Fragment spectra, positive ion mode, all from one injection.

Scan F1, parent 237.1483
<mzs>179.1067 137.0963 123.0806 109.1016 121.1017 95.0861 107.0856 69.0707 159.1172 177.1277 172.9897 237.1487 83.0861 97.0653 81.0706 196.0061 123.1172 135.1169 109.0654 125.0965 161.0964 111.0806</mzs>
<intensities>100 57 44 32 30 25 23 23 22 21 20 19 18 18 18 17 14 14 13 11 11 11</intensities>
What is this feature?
C14H21O3+; most likely C14H20O3 as [M+H]+. No structure assigned. Confidence 0.80. RT 136 s.
Assigned peaks: 69.0707 C5H9+; 81.0706 C6H9+; 83.0861 C6H11+; 95.0861 C7H11+; 97.0653 C6H9O+; 107.0856 C8H11+; 109.0654 C7H9O+; 109.1016 C8H13+; 111.0806 C7H11O+; 121.1017 C9H13+; 123.1172 C9H15+; 125.0965 C8H13O+; 135.1169 C10H15+; 137.0963 C9H13O+; 159.1172 C12H15+ loss of C2H6O3; 161.0964 C11H13O+ loss of C3H8O2; 177.1277 C12H17O+ loss of C2H4O2; 179.1067 C11H15O2+ loss of C3H6O; 237.1487 precursor
Candidates for C14H20O3 [M+H]+, with the chance of each: CC(=O)C=C(C)C12OOC(C=C1C)CC2(C)C, p=16%; something else, p=84%

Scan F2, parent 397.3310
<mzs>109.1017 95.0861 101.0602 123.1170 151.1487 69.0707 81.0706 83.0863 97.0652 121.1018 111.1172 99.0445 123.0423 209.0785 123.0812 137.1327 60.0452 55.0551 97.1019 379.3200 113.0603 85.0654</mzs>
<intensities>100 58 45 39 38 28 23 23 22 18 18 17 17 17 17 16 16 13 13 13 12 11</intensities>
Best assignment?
C24H45O4+; most likely C24H44O4 as [M+H]+. No structure assigned. Confidence 0.78. RT 11 s.
Assigned peaks: 55.0551 C4H7+; 69.0707 C5H9+; 81.0706 C6H9+; 83.0863 C6H11+; 85.0654 C5H9O+; 95.0861 C7H11+; 97.0652 C6H9O+; 97.1019 C7H13+; 99.0445 C5H7O2+; 101.0602 C5H9O2+; 109.1017 C8H13+; 111.1172 C8H15+; 113.0603 C6H9O2+; 121.1018 C9H13+; 123.1170 C9H15+; 137.1327 C10H17+; 151.1487 C11H19+

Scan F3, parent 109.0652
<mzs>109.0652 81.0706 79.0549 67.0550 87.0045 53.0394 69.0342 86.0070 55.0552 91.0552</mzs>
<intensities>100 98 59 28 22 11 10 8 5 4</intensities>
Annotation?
Composition C7H9O+; not identified further. Confidence 1.00. RT 115 s.
Assigned peaks: 53.0394 C4H5+ loss of C3H4O; 55.0552 C4H7+ loss of C3H2O; 67.0550 C5H7+ loss of C2H2O; 69.0342 C4H5O+ loss of C3H4; 79.0549 C6H7+ loss of CH2O; 81.0706 C6H9+ loss of CO; 109.0652 precursor

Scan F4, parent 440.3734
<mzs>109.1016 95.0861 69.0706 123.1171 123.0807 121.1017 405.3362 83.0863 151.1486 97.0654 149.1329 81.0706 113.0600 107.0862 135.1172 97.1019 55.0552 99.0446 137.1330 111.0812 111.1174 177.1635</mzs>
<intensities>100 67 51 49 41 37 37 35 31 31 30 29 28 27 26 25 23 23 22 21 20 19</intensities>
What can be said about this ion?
C26H50NO4+; most likely C26H46O4 as [M+NH4]+. No structure assigned. Confidence 0.95. RT 143 s.
Assigned peaks: 55.0552 C4H7+; 69.0706 C5H9+; 81.0706 C6H9+; 83.0863 C6H11+; 95.0861 C7H11+; 97.0654 C6H9O+; 97.1019 C7H13+; 99.0446 C5H7O2+; 107.0862 C8H11+; 109.1016 C8H13+; 111.0812 C7H11O+; 111.1174 C8H15+; 113.0600 C6H9O2+; 121.1017 C9H13+; 123.1171 C9H15+; 135.1172 C10H15+; 137.1330 C10H17+; 149.1329 C11H17+; 151.1486 C11H19+; 177.1635 C13H21+; 405.3362 C26H45O3+ loss of H2O + NH3

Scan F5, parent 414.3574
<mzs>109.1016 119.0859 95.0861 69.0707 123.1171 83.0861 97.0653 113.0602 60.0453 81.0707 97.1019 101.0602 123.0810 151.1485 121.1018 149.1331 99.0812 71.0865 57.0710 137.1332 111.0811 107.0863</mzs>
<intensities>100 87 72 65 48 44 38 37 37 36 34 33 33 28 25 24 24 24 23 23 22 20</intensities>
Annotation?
Composition C24H48NO4+; not identified further. Confidence 1.00. RT 139 s.
Assigned peaks: 57.0710 C4H9+; 69.0707 C5H9+; 71.0865 C5H11+; 81.0707 C6H9+; 83.0861 C6H11+; 95.0861 C7H11+; 97.0653 C6H9O+; 97.1019 C7H13+; 99.0812 C6H11O+; 101.0602 C5H9O2+; 107.0863 C8H11+; 109.1016 C8H13+; 111.0811 C7H11O+; 113.0602 C6H9O2+; 119.0859 C9H11+; 121.1018 C9H13+; 123.1171 C9H15+; 137.1332 C10H17+; 149.1331 C11H17+; 151.1485 C11H19+

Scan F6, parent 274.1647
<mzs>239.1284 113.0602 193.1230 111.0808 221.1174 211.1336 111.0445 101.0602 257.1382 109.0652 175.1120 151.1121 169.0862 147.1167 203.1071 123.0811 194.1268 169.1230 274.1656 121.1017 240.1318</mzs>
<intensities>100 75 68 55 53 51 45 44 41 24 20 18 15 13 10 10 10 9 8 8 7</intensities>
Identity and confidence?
Composition C13H24NO5+; not identified further. Confidence 1.00. RT 123 s.
Assigned peaks: 101.0602 C5H9O2+; 109.0652 C7H9O+; 111.0445 C6H7O2+; 111.0808 C7H11O+; 113.0602 C6H9O2+; 121.1017 C9H13+; 147.1167 C11H15+; 151.1121 C10H15O+; 169.0862 C9H13O3+; 169.1230 C10H17O2+; 175.1120 C12H15O+ loss of CH9NO4; 193.1230 C12H17O2+ loss of CH7NO3; 203.1071 C13H15O2+ loss of H9NO3; 211.1336 C12H19O3+ loss of CH5NO2; 221.1174 C13H17O3+ loss of 2 H2O + NH3; 239.1284 C13H19O4+ loss of H2O + NH3; 257.1382 C13H21O5+ loss of NH3; 274.1656 precursor

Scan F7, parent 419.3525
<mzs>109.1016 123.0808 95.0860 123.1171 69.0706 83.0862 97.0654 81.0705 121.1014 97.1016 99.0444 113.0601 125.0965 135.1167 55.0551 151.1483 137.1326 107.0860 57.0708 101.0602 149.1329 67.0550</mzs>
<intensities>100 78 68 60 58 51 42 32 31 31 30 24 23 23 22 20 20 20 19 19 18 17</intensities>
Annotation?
Composition C27H47O3+; not identified further. Confidence 0.99. RT 143 s.
Assigned peaks: 55.0551 C4H7+; 57.0708 C4H9+; 67.0550 C5H7+; 69.0706 C5H9+; 81.0705 C6H9+; 83.0862 C6H11+; 95.0860 C7H11+; 97.0654 C6H9O+; 97.1016 C7H13+; 99.0444 C5H7O2+; 101.0602 C5H9O2+; 107.0860 C8H11+; 109.1016 C8H13+; 113.0601 C6H9O2+; 121.1014 C9H13+; 123.1171 C9H15+; 125.0965 C8H13O+; 135.1167 C10H15+; 137.1326 C10H17+; 149.1329 C11H17+; 151.1483 C11H19+

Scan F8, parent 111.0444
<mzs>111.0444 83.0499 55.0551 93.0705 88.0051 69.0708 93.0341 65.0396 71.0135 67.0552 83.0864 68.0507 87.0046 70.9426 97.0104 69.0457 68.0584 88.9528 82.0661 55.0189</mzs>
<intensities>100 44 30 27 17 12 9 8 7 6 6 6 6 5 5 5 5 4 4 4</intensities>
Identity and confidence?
Composition C6H7O2+; not identified further. Confidence 1.00. RT 70 s.
Assigned peaks: 55.0189 C3H3O+ loss of C3H4O; 55.0551 C4H7+ loss of C2O2; 65.0396 C5H5+ loss of CH2O2; 67.0552 C5H7+ loss of CO2; 71.0135 C3H3O2+ loss of C3H4; 83.0499 C5H7O+ loss of CO; 93.0341 C6H5O+ loss of H2O; 111.0444 precursor

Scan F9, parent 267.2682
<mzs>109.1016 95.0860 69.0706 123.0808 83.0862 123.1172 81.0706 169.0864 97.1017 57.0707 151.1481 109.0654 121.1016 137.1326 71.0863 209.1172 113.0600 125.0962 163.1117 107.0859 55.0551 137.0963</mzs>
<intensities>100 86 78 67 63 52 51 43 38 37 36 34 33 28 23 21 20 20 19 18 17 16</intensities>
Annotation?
C18H35O+; most likely C18H34O as [M+H]+. No structure assigned. Confidence 0.92. RT 135 s.
Assigned peaks: 55.0551 C4H7+; 57.0707 C4H9+; 69.0706 C5H9+; 71.0863 C5H11+; 81.0706 C6H9+; 83.0862 C6H11+; 95.0860 C7H11+; 97.1017 C7H13+; 107.0859 C8H11+; 109.1016 C8H13+; 121.1016 C9H13+; 123.1172 C9H15+; 125.0962 C8H13O+; 137.1326 C10H17+; 151.1481 C11H19+
Candidates for C18H34O [M+H]+, with the chance of each: 6,10,14-trimethylpentadec-13-en-2-one, CC(=O)CCCC(C)CCCC(C)CCC=C(C)C, p=19%; 3,7,11-trimethyl-4-prop-1-en-2-yldodec-1-en-3-ol, C=CC(C)(O)C(CCC(C)CCCC(C)C)C(=C)C, p=4%; something else, p=77%

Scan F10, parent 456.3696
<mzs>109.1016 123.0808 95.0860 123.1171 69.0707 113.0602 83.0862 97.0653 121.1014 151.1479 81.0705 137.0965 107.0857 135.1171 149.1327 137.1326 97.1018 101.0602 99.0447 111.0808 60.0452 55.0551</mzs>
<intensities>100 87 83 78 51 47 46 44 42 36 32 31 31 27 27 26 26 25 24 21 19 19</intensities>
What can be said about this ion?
C26H50NO5+; most likely C26H46O5 as [M+NH4]+. No structure assigned. Confidence 0.97. RT 142 s.
Assigned peaks: 55.0551 C4H7+; 69.0707 C5H9+; 81.0705 C6H9+; 83.0862 C6H11+; 95.0860 C7H11+; 97.0653 C6H9O+; 97.1018 C7H13+; 99.0447 C5H7O2+; 101.0602 C5H9O2+; 107.0857 C8H11+; 109.1016 C8H13+; 111.0808 C7H11O+; 113.0602 C6H9O2+; 121.1014 C9H13+; 123.1171 C9H15+; 135.1171 C10H15+; 137.0965 C9H13O+; 137.1326 C10H17+; 149.1327 C11H17+; 151.1479 C11H19+

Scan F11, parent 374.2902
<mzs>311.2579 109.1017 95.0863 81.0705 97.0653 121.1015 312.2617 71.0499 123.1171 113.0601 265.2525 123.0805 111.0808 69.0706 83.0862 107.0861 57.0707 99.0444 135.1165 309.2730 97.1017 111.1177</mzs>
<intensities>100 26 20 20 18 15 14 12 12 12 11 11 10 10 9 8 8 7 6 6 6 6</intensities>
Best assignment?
Composition C20H40NO5+; not identified further. Confidence 0.91. RT 11 s.
Assigned peaks: 57.0707 C4H9+; 69.0706 C5H9+; 71.0499 C4H7O+; 81.0705 C6H9+; 83.0862 C6H11+; 95.0863 C7H11+; 97.0653 C6H9O+; 97.1017 C7H13+; 99.0444 C5H7O2+; 107.0861 C8H11+; 109.1017 C8H13+; 111.0808 C7H11O+; 111.1177 C8H15+; 113.0601 C6H9O2+; 121.1015 C9H13+; 123.1171 C9H15+; 135.1165 C10H15+; 265.2525 C18H33O+; 311.2579 C19H35O3+ loss of CH5NO2

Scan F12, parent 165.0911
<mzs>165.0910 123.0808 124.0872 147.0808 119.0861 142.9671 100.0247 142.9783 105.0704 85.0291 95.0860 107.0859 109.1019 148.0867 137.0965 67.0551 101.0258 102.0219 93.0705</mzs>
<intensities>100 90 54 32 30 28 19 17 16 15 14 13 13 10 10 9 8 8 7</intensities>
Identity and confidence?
Composition C10H13O2+; not identified further. Confidence 1.00. RT 121 s.
Assigned peaks: 67.0551 C5H7+ loss of C5H6O2; 85.0291 C4H5O2+ loss of C6H8; 93.0705 C7H9+ loss of C3H4O2; 95.0860 C7H11+ loss of C3H2O2; 105.0704 C8H9+ loss of C2H4O2; 107.0859 C8H11+ loss of C2H2O2; 109.1019 C8H13+ loss of C2O2; 119.0861 C9H11+ loss of CH2O2; 137.0965 C9H13O+ loss of CO; 147.0808 C10H11O+ loss of H2O; 165.0910 precursor

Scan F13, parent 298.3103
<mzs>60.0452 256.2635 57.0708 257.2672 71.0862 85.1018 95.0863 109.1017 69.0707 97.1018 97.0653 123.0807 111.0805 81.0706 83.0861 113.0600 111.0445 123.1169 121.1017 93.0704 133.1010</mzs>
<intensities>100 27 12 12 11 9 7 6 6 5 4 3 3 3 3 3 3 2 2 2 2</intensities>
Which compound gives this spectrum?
C19H40NO+; most likely C19H39NO as [M+H]+. No structure assigned. Confidence 0.90. RT 10 s.
Assigned peaks: 57.0708 C4H9+; 60.0452 C2H6NO+; 69.0707 C5H9+; 71.0862 C5H11+; 85.1018 C6H13+; 95.0863 C7H11+; 97.1018 C7H13+; 109.1017 C8H13+; 256.2635 C16H34NO+ loss of C3H6
Candidates for C19H39NO [M+H]+, with the chance of each: N-heptadecan-2-ylacetamide, CCCCCCCCCCCCCCCC(C)NC(C)=O, p=5%; N-heptadecylacetamide, CCCCCCCCCCCCCCCCCNC(C)=O, p=5%; something else, p=90%

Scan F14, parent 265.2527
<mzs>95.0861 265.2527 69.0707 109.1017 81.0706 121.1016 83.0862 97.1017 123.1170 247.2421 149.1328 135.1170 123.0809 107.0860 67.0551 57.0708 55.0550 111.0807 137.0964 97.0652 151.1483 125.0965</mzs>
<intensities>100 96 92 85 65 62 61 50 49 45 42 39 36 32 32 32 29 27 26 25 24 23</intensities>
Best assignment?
Composition C18H33O+; not identified further. Class: Fatty Acyls. Confidence 1.00. RT 140 s.
Assigned peaks: 55.0550 C4H7+; 57.0708 C4H9+; 67.0551 C5H7+; 69.0707 C5H9+; 81.0706 C6H9+; 83.0862 C6H11+; 95.0861 C7H11+; 97.0652 C6H9O+; 97.1017 C7H13+; 107.0860 C8H11+; 109.1017 C8H13+; 111.0807 C7H11O+; 121.1016 C9H13+; 123.1170 C9H15+; 125.0965 C8H13O+; 135.1170 C10H15+; 137.0964 C9H13O+; 149.1328 C11H17+; 151.1483 C11H19+; 247.2421 C18H31+ loss of H2O; 265.2527 precursor

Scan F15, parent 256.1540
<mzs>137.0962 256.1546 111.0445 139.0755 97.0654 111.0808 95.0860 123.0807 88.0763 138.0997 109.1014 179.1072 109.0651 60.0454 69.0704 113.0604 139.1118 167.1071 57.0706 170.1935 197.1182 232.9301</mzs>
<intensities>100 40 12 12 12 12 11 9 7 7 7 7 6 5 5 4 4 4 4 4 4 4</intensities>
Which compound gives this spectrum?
Composition C13H22NO4+; not identified further. Confidence 0.98. RT 123 s.
Assigned peaks: 60.0454 C2H6NO+; 69.0704 C5H9+; 88.0763 C4H10NO+; 95.0860 C7H11+; 97.0654 C6H9O+; 109.0651 C7H9O+; 109.1014 C8H13+; 111.0445 C6H7O2+; 111.0808 C7H11O+; 113.0604 C6H9O2+; 137.0962 C9H13O+; 139.0755 C8H11O2+; 139.1118 C9H15O+; 167.1071 C10H15O2+ loss of C3H7NO2; 179.1072 C11H15O2+ loss of C2H7NO2; 256.1546 precursor

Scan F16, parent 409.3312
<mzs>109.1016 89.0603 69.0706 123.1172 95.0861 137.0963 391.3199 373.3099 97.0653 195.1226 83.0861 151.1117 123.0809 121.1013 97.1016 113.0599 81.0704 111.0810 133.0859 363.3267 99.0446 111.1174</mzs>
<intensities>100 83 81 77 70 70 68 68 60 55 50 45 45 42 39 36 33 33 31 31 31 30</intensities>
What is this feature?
Composition C25H45O4+; not identified further. Confidence 0.93. RT 137 s.
Assigned peaks: 69.0706 C5H9+; 81.0704 C6H9+; 83.0861 C6H11+; 95.0861 C7H11+; 97.0653 C6H9O+; 97.1016 C7H13+; 99.0446 C5H7O2+; 109.1016 C8H13+; 111.0810 C7H11O+; 111.1174 C8H15+; 113.0599 C6H9O2+; 121.1013 C9H13+; 123.1172 C9H15+; 137.0963 C9H13O+; 151.1117 C10H15O+; 363.3267 C24H43O2+ loss of CH2O2; 373.3099 C25H41O2+ loss of 2 H2O

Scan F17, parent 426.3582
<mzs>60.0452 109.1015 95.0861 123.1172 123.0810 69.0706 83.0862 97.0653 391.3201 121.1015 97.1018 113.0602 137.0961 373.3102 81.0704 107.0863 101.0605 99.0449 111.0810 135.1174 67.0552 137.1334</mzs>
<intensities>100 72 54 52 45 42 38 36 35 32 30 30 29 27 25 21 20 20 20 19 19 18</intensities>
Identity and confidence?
Composition C25H48NO4+; not identified further. Confidence 0.98. RT 141 s.
Assigned peaks: 67.0552 C5H7+; 69.0706 C5H9+; 81.0704 C6H9+; 83.0862 C6H11+; 95.0861 C7H11+; 97.0653 C6H9O+; 97.1018 C7H13+; 99.0449 C5H7O2+; 101.0605 C5H9O2+; 107.0863 C8H11+; 109.1015 C8H13+; 111.0810 C7H11O+; 113.0602 C6H9O2+; 121.1015 C9H13+; 123.1172 C9H15+; 135.1174 C10H15+; 137.0961 C9H13O+; 137.1334 C10H17+; 373.3102 C25H41O2+ loss of 2 H2O + NH3

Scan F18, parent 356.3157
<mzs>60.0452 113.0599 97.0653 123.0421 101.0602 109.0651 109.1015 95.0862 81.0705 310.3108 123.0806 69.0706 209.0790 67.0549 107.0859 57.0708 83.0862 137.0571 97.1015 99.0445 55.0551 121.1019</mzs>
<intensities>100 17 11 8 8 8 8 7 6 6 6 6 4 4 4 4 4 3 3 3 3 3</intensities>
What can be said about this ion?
C21H42NO3+; most likely C21H41NO3 as [M+H]+. No structure assigned. Confidence 0.93. RT 130 s.
Assigned peaks: 57.0708 C4H9+; 60.0452 C2H6NO+; 67.0549 C5H7+; 69.0706 C5H9+; 81.0705 C6H9+; 95.0862 C7H11+; 97.0653 C6H9O+; 101.0602 C5H9O2+; 107.0859 C8H11+; 109.0651 C7H9O+; 109.1015 C8H13+; 113.0599 C6H9O2+; 310.3108 C20H40NO+ loss of CH2O2

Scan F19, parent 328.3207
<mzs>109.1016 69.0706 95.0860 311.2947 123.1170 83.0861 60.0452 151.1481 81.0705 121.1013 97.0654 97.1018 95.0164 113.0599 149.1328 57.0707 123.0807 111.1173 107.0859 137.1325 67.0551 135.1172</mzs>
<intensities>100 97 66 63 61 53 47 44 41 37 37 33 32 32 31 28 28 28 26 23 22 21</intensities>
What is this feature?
Composition C20H42NO2+; not identified further. Confidence 1.00. RT 137 s.
Assigned peaks: 57.0707 C4H9+; 67.0551 C5H7+; 69.0706 C5H9+; 81.0705 C6H9+; 83.0861 C6H11+; 95.0860 C7H11+; 97.0654 C6H9O+; 97.1018 C7H13+; 107.0859 C8H11+; 109.1016 C8H13+; 111.1173 C8H15+; 113.0599 C6H9O2+; 121.1013 C9H13+; 123.1170 C9H15+; 135.1172 C10H15+; 137.1325 C10H17+; 149.1328 C11H17+; 151.1481 C11H19+; 311.2947 C20H39O2+ loss of NH3

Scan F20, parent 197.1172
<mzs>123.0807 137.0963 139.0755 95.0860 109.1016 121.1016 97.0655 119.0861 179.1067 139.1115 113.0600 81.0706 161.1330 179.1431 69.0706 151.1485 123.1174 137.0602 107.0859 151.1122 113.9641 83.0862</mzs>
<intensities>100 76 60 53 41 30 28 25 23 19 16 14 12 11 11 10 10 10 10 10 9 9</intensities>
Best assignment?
Composition C11H17O3+; not identified further. Confidence 0.99. RT 137 s.
Assigned peaks: 69.0706 C5H9+; 81.0706 C6H9+; 83.0862 C6H11+; 95.0860 C7H11+; 97.0655 C6H9O+; 107.0859 C8H11+ loss of C3H6O3; 109.1016 C8H13+ loss of C3H4O3; 113.0600 C6H9O2+ loss of C5H8O; 119.0861 C9H11+ loss of C2H6O3; 121.1016 C9H13+ loss of C2H4O3; 123.1174 C9H15+ loss of C2H2O3; 137.0602 C8H9O2+ loss of C3H8O; 137.0963 C9H13O+ loss of C2H4O2; 139.0755 C8H11O2+ loss of C3H6O; 139.1115 C9H15O+ loss of C2H2O2; 151.1122 C10H15O+ loss of CH2O2; 179.1067 C11H15O2+ loss of H2O

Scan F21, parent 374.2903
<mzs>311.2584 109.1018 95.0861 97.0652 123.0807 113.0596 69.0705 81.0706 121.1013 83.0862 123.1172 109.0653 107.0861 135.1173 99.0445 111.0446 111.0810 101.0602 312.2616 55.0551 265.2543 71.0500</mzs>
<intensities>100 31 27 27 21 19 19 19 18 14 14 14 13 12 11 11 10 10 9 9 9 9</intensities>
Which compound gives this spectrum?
C20H40NO5+; most likely C20H36O5 as [M+NH4]+. No structure assigned. Confidence 0.91. RT 135 s.
Assigned peaks: 55.0551 C4H7+; 69.0705 C5H9+; 71.0500 C4H7O+; 81.0706 C6H9+; 83.0862 C6H11+; 95.0861 C7H11+; 97.0652 C6H9O+; 99.0445 C5H7O2+; 101.0602 C5H9O2+; 107.0861 C8H11+; 109.0653 C7H9O+; 109.1018 C8H13+; 111.0446 C6H7O2+; 111.0810 C7H11O+; 113.0596 C6H9O2+; 121.1013 C9H13+; 123.1172 C9H15+; 135.1173 C10H15+; 265.2543 C18H33O+; 311.2584 C19H35O3+ loss of CH5NO2

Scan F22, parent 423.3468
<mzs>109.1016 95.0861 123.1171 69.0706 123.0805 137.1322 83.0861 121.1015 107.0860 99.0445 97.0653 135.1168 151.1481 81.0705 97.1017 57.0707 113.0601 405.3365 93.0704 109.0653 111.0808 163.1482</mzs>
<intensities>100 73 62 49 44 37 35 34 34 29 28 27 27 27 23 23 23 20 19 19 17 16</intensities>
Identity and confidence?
C26H47O4+; most likely C26H46O4 as [M+H]+. No structure assigned. Confidence 0.79. RT 136 s.
Assigned peaks: 57.0707 C4H9+; 69.0706 C5H9+; 81.0705 C6H9+; 83.0861 C6H11+; 93.0704 C7H9+; 95.0861 C7H11+; 97.0653 C6H9O+; 97.1017 C7H13+; 99.0445 C5H7O2+; 107.0860 C8H11+; 109.0653 C7H9O+; 109.1016 C8H13+; 111.0808 C7H11O+; 113.0601 C6H9O2+; 121.1015 C9H13+; 123.1171 C9H15+; 135.1168 C10H15+; 137.1322 C10H17+; 151.1481 C11H19+; 163.1482 C12H19+; 405.3365 C26H45O3+ loss of H2O

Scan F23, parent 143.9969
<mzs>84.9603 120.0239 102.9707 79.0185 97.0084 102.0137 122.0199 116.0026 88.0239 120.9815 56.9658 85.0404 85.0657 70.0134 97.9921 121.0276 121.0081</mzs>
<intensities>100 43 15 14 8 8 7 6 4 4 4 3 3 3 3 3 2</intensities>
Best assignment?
No confident match or formula. RT 111 s.

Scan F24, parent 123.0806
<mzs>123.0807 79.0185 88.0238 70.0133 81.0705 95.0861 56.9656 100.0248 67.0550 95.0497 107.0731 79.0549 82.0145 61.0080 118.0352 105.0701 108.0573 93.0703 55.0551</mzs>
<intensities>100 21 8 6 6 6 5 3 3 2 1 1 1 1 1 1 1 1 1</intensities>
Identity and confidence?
C8H11O+; most likely C8H10O as [M+H]+. No structure assigned. Confidence 0.97. RT 35 s.
Assigned peaks: 67.0550 C5H7+ loss of C3H4O; 79.0185 C5H3O+ loss of C3H8; 79.0549 C6H7+ loss of C2H4O; 81.0705 C6H9+ loss of C2H2O; 95.0497 C6H7O+ loss of C2H4; 95.0861 C7H11+ loss of CO

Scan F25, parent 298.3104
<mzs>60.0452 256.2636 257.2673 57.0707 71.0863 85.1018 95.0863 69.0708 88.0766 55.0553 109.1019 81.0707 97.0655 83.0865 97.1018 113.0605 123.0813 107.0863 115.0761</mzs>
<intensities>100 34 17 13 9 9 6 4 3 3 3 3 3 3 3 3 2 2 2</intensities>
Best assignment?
C19H40NO+; most likely C19H39NO as [M+H]+. No structure assigned. Confidence 0.91. RT 41 s.
Assigned peaks: 57.0707 C4H9+; 60.0452 C2H6NO+; 71.0863 C5H11+; 85.1018 C6H13+; 95.0863 C7H11+; 256.2636 C16H34NO+ loss of C3H6
Candidates for C19H39NO [M+H]+, with the chance of each: N-heptadecan-2-ylacetamide, CCCCCCCCCCCCCCCC(C)NC(C)=O, p=5%; N-heptadecylacetamide, CCCCCCCCCCCCCCCCCNC(C)=O, p=5%; something else, p=90%

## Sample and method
Acquired on: Q Exactive
Method: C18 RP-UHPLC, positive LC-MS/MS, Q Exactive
Run type: blank
Dataset: SEED - Hyperbaric Follow-Up Nov 2020
Repository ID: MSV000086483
